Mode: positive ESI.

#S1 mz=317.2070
84.081:36[C5H10N+] 86.097:13[C5H12N+] 100.077:13[C5H10NO+] 118.086:13[C5H12NO2+] 126.092:5[C7H12NO+] 128.071:5[C6H10NO2+] 130.086:43[C6H12NO2+] 142.086:16[C7H12NO2+] 148.112:6[C10H14N+] 149.059:4[C9H9O2+] 154.123:6[C9H16NO+] 156.139:6[C9H18NO+] 158.119:7[C8H16NO2+] 166.123:5[C10H16NO+] 168.139:6[C10H18NO+] 178.097:6 184.133:7[C10H18NO2+] 186.148:24[C10H20NO2+] 202.142:12[C10H20NO3+] 211.143:6[C11H19N2O2+] 224.104:6 229.155:18[C11H21N2O3+] 247.165:35[C11H23N2O4+] 248.167:7 281.184:6[C15H25N2O3+] 299.197:50[C15H27N2O4+] 300.199:7 317.207:100[precursor]
C15H29N2O5+; most likely C15H28N2O5 as [M+H]+. No structure assigned. Likely class: Carboxylic acids and derivatives. Confidence 0.72. tR 25 s.
Candidates for C15H28N2O5 [M+H]+, with the chance of each: 9-[[(5S)-5-amino-5-carboxypentyl]amino]-9-oxononanoic acid, NC(CCCCNC(=O)CCCCCCCC(=O)O)C(=O)O, p=0.39; 9-[[(1S)-5-amino-1-carboxypentyl]amino]-9-oxononanoic acid, NCCCCC(NC(=O)CCCCCCCC(=O)O)C(=O)O (in silico), p=0.05; other, p=0.56

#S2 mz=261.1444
84.045:5[C4H6NO+] 84.081:11[C5H10N+] 86.060:5[C4H8NO+] 86.096:14[C5H12N+] 98.061:5[C5H8NO+] 100.112:4[C6H14N+] 110.069:4 114.055:8[C5H8NO2+] 114.092:11[C6H12NO+] 116.071:6[C5H10NO2+] 123.079:6 128.107:100[C7H14NO+] 129.106:6 130.085:6[C6H12NO2+] 136.077:6[C8H10NO+] 144.101:9[C7H14NO2+] 144.138:5[C8H18NO+] 148.060:11[C5H10NO4+] 154.122:4[C9H16NO+] 158.081:5[C7H12NO3+] 160.076:26[C10H10NO+] 169.084:4[C9H13O3+]
C11H21N2O5+; most likely C11H20N2O5 as [M+H]+. No structure assigned. Likely class: Carboxylic acids and derivatives. Confidence 0.94. tR 26 s.

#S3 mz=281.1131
84.081:12[C5H10N+] 91.055:24[C7H7+] 103.055:10[C8H7+] 107.048:16[C7H7O+] 118.067:9 119.049:25[C8H7O+] 120.054:13 120.081:39[C8H10N+] 121.065:97[C8H9O+] 130.066:9[C9H8N+] 130.086:13[C6H12NO2+] 132.080:9[C9H10N+] 134.062:9[C8H8NO+] 135.068:32 136.076:100[C8H10NO+] 137.078:14 148.076:14[C9H10NO+] 149.060:21[C9H9O2+] 150.088:19 160.075:65[C10H10NO+] 161.076:9 173.070:9[C10H9N2O+] 174.054:9[C10H8NO2+] 178.087:93[C10H12NO2+] 179.089:14 180.066:19[C9H10NO3+] 205.143:17 233.141:11
C13H17N2O5+; most likely C13H16N2O5 as [M+H]+. No structure assigned. Likely class: Carboxylic acids and derivatives. Confidence 0.93. tR 29 s.

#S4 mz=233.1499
74.061:18[C3H8NO+] 84.082:12[C5H10N+] 86.097:25[C5H12N+] 97.065:4[C6H9O+] 103.054:7[C8H7+] 115.054:13[C9H7+] 120.080:25[C8H10N+] 123.080:5[C8H11O+] 128.107:11[C7H14NO+] 129.068:5 130.082:6 132.079:12[C9H10N+] 142.123:5[C8H16NO+] 144.081:100[C10H10N+] 146.027:4 146.097:7 147.026:6 158.060:7 161.109:11[C10H13N2+] 178.088:7 187.087:8 187.141:7 188.035:4 207.114:8
C10H21N2O4+; most likely C10H20N2O4 as [M+H]+. No structure assigned. Likely class: Carboxylic acids and derivatives. Confidence 0.91. tR 35 s.

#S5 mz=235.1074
84.080:8[C5H10N+] 91.053:4[C7H7+] 107.049:6[C7H7O+] 117.069:7[C9H9+] 120.081:38[C8H10N+] 129.071:5[C10H9+] 130.066:8[C9H8N+] 132.080:28[C9H10N+] 144.081:100[C10H10N+] 145.082:13 146.097:19[C10H12N+] 161.107:9[C10H13N2+] 178.086:15[C10H12NO2+] 195.113:5 207.114:22[C11H15N2O2+]
C12H15N2O3+; most likely C12H14N2O3 as [M+H]+. No structure assigned. Confidence 0.72. tR 38 s.

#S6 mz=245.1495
69.071:6[C5H9+] 70.065:5[C4H8N+] 72.045:8[C3H6NO+] 86.061:8[C4H8NO+] 86.096:19[C5H12N+] 100.113:12[C6H14N+] 110.097:7[C7H12N+] 123.081:4[C8H11O+] 128.107:100[C7H14NO+] 129.109:6 132.067:19[C5H10NO3+]
C11H21N2O4+; most likely C11H20N2O4 as [M+H]+. No structure assigned. Likely class: Carboxylic acids and derivatives. Confidence 0.94. tR 40 s.

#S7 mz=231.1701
69.070:12[C5H9+] 84.082:13[C5H10N+] 86.097:100[C5H12N+] 87.101:5 97.064:13[C6H9O+] 109.103:5[C8H13+] 110.098:5[C7H12N+] 111.045:8[C6H7O2+] 116.070:5[C5H10NO2+] 119.085:8[C9H11+] 123.079:11[C8H11O+] 128.072:7[C6H10NO2+] 130.064:7 153.099:6 161.045:7 165.140:5[C10H17N2+] 185.071:6 189.066:5
C11H23N2O3+; most likely C11H22N2O3 as [M+H]+. No structure assigned. Likely class: Carboxylic acids and derivatives. Confidence 0.94. tR 44 s.
Candidates for C11H22N2O3 [M+H]+, with the chance of each: NCCCCCNC(=O)CCCCC(=O)O (in silico), p=0.11; Leucylvaline, CC(C)CC(N)C(=O)NC(C(=O)O)C(C)C, p=0.03; H-Ile-Val-OH, CCC(C)C(N)C(=O)NC(C(=O)O)C(C)C, p=0.03; other, p=0.83

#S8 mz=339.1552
84.081:22[C5H10N+] 120.079:4 130.086:100[C6H12NO2+] 131.089:5 135.070:6 136.076:5[C8H10NO+] 148.075:20[C9H10NO+] 149.077:5 194.082:23[C10H12NO3+] 195.116:4[C15H15+]
C16H23N2O6+; most likely C16H22N2O6 as [M+H]+. No structure assigned. Likely class: Carboxylic acids and derivatives. Confidence 0.94. tR 48 s.

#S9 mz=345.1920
70.064:9[C4H8N+] 82.066:6[C5H8N+] 84.081:34[C5H10N+] 86.097:5[C5H12N+] 96.081:100[C6H10N+] 97.085:7 98.096:6[C6H12N+] 113.107:28[C6H13N2+] 124.075:7[C7H10NO+] 128.070:5[C6H10NO2+] 130.066:16[C9H8N+] 132.080:6[C9H10N+] 139.086:11[C7H11N2O+] 141.102:9[C7H13N2O+] 142.085:6[C7H12NO2+] 144.080:24[C10H10N+] 146.058:9 151.087:10[C8H11N2O+] 159.092:25[C10H11N2+] 171.095:5 173.110:5 186.146:6 188.070:22[C11H10NO2+] 268.147:6[C16H18N3O+] 314.149:15[C17H20N3O3+] 328.167:75[C18H22N3O3+] 329.171:17 345.190:14[precursor]
C18H25N4O3+; most likely C18H24N4O3 as [M+H]+. No structure assigned. Likely class: Carboxylic acids and derivatives. Confidence 0.93. tR 49 s.

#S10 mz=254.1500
98.061:6[C5H8NO+] 125.071:16[C6H9N2O+] 167.118:30[C9H15N2O+] 195.113:100[C10H15N2O2+] 196.116:11
C12H20N3O3+; most likely C12H19N3O3 as [M+H]+. No structure assigned. Likely class: Carboxylic acids and derivatives. Confidence 0.95. tR 51 s.
Candidates for C12H19N3O3 [M+H]+, with the chance of each: CC(=O)NCCCC1NC(=O)C2CCCN2C1=O (in silico), p=0.22; other, p=0.78

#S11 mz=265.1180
105.070:11[C8H9+] 120.081:20[C8H10N+] 130.065:12[C9H8N+] 132.081:100[C9H10N+] 133.084:9 162.090:4[C10H12NO+] 178.087:9[C10H12NO2+]
C13H17N2O4+; most likely C13H16N2O4 as [M+H]+. No structure assigned. Likely class: Carboxylic acids and derivatives. Confidence 0.95. tR 59 s.

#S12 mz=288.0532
84.081:9[C5H10N+] 98.097:6 109.029:21[C6H5O2+] 115.075:8[C6H11O2+] 121.011:11[C7H5S+] 123.082:10[C8H11O+] 137.024:7[C7H5O3+] 144.102:13 149.005:59[C8H5OS+] 150.010:7 151.039:15[C8H7O3+] 152.997:7 155.015:22[C7H7O2S+] 158.066:6 166.003:11 176.017:7[C9H6NOS+] 180.996:100[C8H5O3S+] 181.033:12[C9H9O2S+] 181.999:8 183.011:24[C8H7O3S+] 191.003:41 193.017:10[C6H9O5S+] 197.027:13[C9H9O3S+] 206.026:53[C10H8NO2S+] 209.029:9[C10H9O3S+] 224.037:27[C10H10NO3S+] 225.043:10 252.033:11[C11H10NO4S+]
C11H14NO6S+; most likely C11H13NO6S as [M+H]+. No structure assigned. Confidence 0.95. tR 60 s.

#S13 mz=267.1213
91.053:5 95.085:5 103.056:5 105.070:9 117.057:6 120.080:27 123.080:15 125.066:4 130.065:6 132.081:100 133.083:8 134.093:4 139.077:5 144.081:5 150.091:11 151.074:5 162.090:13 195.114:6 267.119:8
Not annotated. tR 66 s.

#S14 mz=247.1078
118.066:5[C8H8N+] 120.082:9[C8H10N+] 128.061:5 129.070:29[C10H9+] 130.066:18[C9H8N+] 131.073:4 132.081:10[C9H10N+] 143.072:5 144.081:18[C10H10N+] 146.061:14[C9H8NO+] 156.081:100[C11H10N+] 157.084:7 160.076:4[C10H10NO+] 168.080:4[C12H10N+] 170.060:13[C11H8NO+] 174.090:6[C11H12NO+] 184.077:7[C12H10NO+] 188.071:6[C11H10NO2+] 202.089:4
C13H15N2O3+; most likely C13H14N2O3 as [M+H]+. No structure assigned. Confidence 0.98. tR 87 s.
Candidates for C13H14N2O3 [M+H]+, with the chance of each: O=C(O)C1Cc2c([nH]c3ccccc23)C(CO)N1, p=0.38; 3-(2-acetyl-1H-indol-3-yl)-2-aminopropanoic acid, CC(=O)c1[nH]c2ccccc2c1CC(N)C(=O)O, p=0.04; 3-(3-acetylindol-3-yl)-2-aminopropanoic acid, CC(=O)C1(CC(N)C(=O)O)C=Nc2ccccc21, p=0.03; other, p=0.55

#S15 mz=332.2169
86.099:13 96.080:10[C6H10N+] 98.097:4[C6H12N+] 109.064:7[C7H9O+] 110.095:14[C7H12N+] 112.113:5[C7H14N+] 121.102:6[C9H13+] 127.124:25[C7H15N2+] 130.087:6[C6H12NO2+] 149.060:23[C9H9O2+] 150.063:7 173.128:100[C8H17N2O2+] 174.129:5 332.213:5
C15H30N3O5+; most likely C15H29N3O5 as [M+H]+. No structure assigned. Likely class: Carboxylic acids and derivatives. Confidence 0.93. tR 150 s.

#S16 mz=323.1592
84.081:27[C5H10N+] 120.080:12[C8H10N+] 123.081:4[C8H11O+] 130.086:100[C6H12NO2+] 132.081:6[C9H10N+] 178.087:7[C10H12NO2+]
C16H23N2O5+; most likely C16H22N2O5 as [M+H]+. No structure assigned. Likely class: Carboxylic acids and derivatives. Confidence 0.96. tR 155 s.
Candidates for C16H22N2O5 [M+H]+, with the chance of each: CC(C)C(NCC(=O)O)C(=O)NC(Cc1ccccc1)C(=O)O (in silico), p=0.14; CC(C)C(NCC(=O)NC(Cc1ccccc1)C(=O)O)C(=O)O (in silico), p=0.03; other, p=0.83

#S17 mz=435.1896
84.081:9[C5H10N+] 86.096:6[C5H12N+] 108.077:5 116.070:18[C5H10NO2+] 120.081:6[C8H10N+] 122.060:6[C7H8NO+] 130.048:5 130.087:14[C6H12NO2+] 132.082:21[C9H10N+] 136.076:13[C8H10NO+] 138.055:10[C7H8NO2+] 151.080:5 158.088:6 175.117:6 178.087:100[C10H12NO2+] 179.087:9[C14H11+] 186.075:10[C8H12NO4+] 194.079:6 195.075:7[C9H11N2O3+] 196.061:30[C9H10NO4+] 197.062:7 212.130:6[C11H18NO3+] 213.085:6 229.095:5 233.093:47[C12H13N2O3+] 234.097:5 385.172:7[C16H25N4O7+] 433.200:9
C20H27N4O7+; most likely C20H26N4O7 as [M+H]+. No structure assigned. Likely class: Carboxylic acids and derivatives. Confidence 0.94. tR 171 s.
Candidates for C20H26N4O7 [M+H]+, with the chance of each: NC(=O)CC(NC(=O)C(Cc1ccccc1)NCC(=O)O)C(=O)N1CCCC1C(=O)O (in silico), p=0.20; other, p=0.80

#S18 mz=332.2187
86.096:12[C5H12N+] 98.095:5[C6H12N+] 110.097:21[C7H12N+] 112.112:12[C7H14N+] 127.123:20[C7H15N2+] 144.103:12[C7H14NO2+] 149.058:7 172.133:10[C9H18NO2+] 173.128:100[C8H17N2O2+] 174.132:12
C15H30N3O5+; most likely C15H29N3O5 as [M+H]+. No structure assigned. Likely class: Carboxylic acids and derivatives. Confidence 0.92. tR 175 s.

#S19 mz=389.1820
99.056:12[C4H7N2O+] 116.070:16[C5H10NO2+] 120.081:12[C8H10N+] 128.071:5[C6H10NO2+] 130.064:14[C9H8N+] 132.081:36[C9H10N+] 144.100:6 178.086:6[C10H12NO2+] 184.076:6[C12H10NO+] 187.087:10[C11H11N2O+] 196.061:100[C9H10NO4+] 197.062:7 197.091:13[C9H13N2O3+] 218.131:10 225.085:11[C10H13N2O4+] 229.094:7[C8H13N4O4+] 246.123:6[C13H16N3O2+] 274.118:5[C14H16N3O3+] 344.163:5[C18H22N3O4+] 372.159:6[C19H22N3O5+]
C19H25N4O5+; most likely C19H24N4O5 as [M+H]+. No structure assigned. Confidence 0.92. tR 177 s.

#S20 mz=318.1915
83.086:23[C6H11+] 84.083:7 85.028:100[C4H5O2+] 86.031:5 86.098:6[C5H12N+] 93.070:8[C7H9+] 111.081:34[C7H11O+] 114.055:4[C5H8NO2+] 120.083:8 121.066:12[C8H9O+] 123.082:7[C8H11O+] 129.098:7 139.075:82[C8H11O2+] 140.081:8 144.102:23[C7H14NO2+] 145.106:6 155.117:4 157.086:90[C8H13O3+] 158.089:9 175.097:17[C8H15O4+] 213.112:6[C11H17O4+] 241.108:16[C12H17O5+] 242.109:5 259.118:16[C12H19O6+] 318.192:62[precursor]
Level 3: CAR 8:1;O2 | C15H27NO6 | [M+H]+. tR 180 s.

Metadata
Source: Homo sapiens
Acquired on: maXis
Preparation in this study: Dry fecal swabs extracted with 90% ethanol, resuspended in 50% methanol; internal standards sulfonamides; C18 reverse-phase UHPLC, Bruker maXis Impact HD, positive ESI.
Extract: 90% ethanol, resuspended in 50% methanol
Material: feces (swab extract)
Method: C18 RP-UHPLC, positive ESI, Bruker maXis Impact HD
Data set: feeding study
MassIVE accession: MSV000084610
